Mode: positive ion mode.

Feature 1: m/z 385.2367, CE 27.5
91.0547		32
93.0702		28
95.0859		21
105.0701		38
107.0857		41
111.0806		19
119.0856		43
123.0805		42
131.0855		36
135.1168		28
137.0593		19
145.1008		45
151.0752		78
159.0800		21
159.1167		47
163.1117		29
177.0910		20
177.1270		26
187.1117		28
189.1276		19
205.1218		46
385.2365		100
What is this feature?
Ion formula C24H33O4+; adduct and structure open. (p = 1.00).
Annotated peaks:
- 385.2365 precursor
- 205.1218 C13H17O2+
- 189.1276 C13H17O+
- 187.1117 C13H15O+
- 177.1270 C12H17O+
- 177.0910 C11H13O2+
- 163.1117 C11H15O+
- 159.1167 C12H15+
- 159.0800 C11H11O+
- 151.0752 C9H11O2+
- 145.1008 C11H13+
- 137.0593 C8H9O2+
- 135.1168 C10H15+
- 131.0855 C10H11+
- 123.0805 C8H11O+
- 119.0856 C9H11+
- 111.0806 C7H11O+
- 107.0857 C8H11+
- 105.0701 C8H9+
- 95.0859 C7H11+
- 93.0702 C7H9+
- 91.0547 C7H7+

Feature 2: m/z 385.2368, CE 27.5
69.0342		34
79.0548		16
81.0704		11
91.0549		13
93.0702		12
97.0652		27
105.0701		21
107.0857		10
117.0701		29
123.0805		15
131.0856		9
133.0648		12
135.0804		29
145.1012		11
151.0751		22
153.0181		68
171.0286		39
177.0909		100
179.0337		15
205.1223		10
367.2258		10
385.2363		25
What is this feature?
Ion formula C24H33O4+; adduct and structure open. (p = 0.97).
Ranked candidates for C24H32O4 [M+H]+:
- CCC=CCC=CCC=CCC=CCCCCC(=O)c1c(O)cc(O)cc1O: 0.39
- other: 0.61
Annotated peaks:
- 385.2363 precursor
- 367.2258 C24H31O3+ (H2O lost)
- 205.1223 C13H17O2+
- 179.0337 C9H7O4+
- 177.0909 C11H13O2+
- 153.0181 C7H5O4+
- 151.0751 C9H11O2+
- 145.1012 C11H13+
- 135.0804 C9H11O+
- 133.0648 C9H9O+
- 131.0856 C10H11+
- 123.0805 C8H11O+
- 117.0701 C9H9+
- 107.0857 C8H11+
- 105.0701 C8H9+
- 97.0652 C6H9O+
- 93.0702 C7H9+
- 91.0549 C7H7+
- 81.0704 C6H9+
- 79.0548 C6H7+
- 69.0342 C4H5O+

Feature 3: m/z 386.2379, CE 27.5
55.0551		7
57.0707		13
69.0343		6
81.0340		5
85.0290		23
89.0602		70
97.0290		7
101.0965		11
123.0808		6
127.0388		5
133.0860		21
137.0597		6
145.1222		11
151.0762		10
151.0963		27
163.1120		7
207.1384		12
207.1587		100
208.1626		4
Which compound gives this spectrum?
Likely formula C16H32O9 ([M+NH4]+, ion C16H36NO9+). (p = 0.98).
Ranked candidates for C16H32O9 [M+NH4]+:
- CCCCOCCOCCOCCOC1OC(CO)C(O)C(O)C1O (in silico): 0.22
- other: 0.78
Annotated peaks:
- 207.1587 C10H23O4+
- 207.1384 C13H19O2+
- 163.1120 C11H15O+
- 151.0963 C6H15O4+
- 151.0762 C9H11O2+
- 145.1222 C8H17O2+
- 137.0597 C8H9O2+
- 133.0860 C6H13O3+
- 127.0388 C6H7O3+
- 123.0808 C8H11O+
- 101.0965 C6H13O+
- 97.0290 C5H5O2+
- 89.0602 C4H9O2+
- 85.0290 C4H5O2+
- 81.0340 C5H5O+
- 69.0343 C4H5O+
- 57.0707 C4H9+
- 55.0551 C4H7+

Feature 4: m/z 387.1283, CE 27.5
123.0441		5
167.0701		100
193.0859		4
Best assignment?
Ion formula C17H23O10+; adduct and structure open. (p = 0.98).
Annotated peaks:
- 193.0859 C11H13O3+
- 167.0701 C9H11O3+
- 123.0441 C7H7O2+

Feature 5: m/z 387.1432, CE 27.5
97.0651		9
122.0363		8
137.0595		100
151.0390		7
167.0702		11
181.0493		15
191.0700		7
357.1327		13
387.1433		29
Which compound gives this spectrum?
Ion formula C21H23O7+; adduct and structure open. (p = 1.00).
Annotated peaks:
- 387.1433 precursor
- 357.1327 C20H21O6+ (CH2O lost)
- 191.0700 C11H11O3+
- 181.0493 C9H9O4+
- 167.0702 C9H11O3+
- 151.0390 C8H7O3+
- 137.0595 C8H9O2+
- 97.0651 C6H9O+
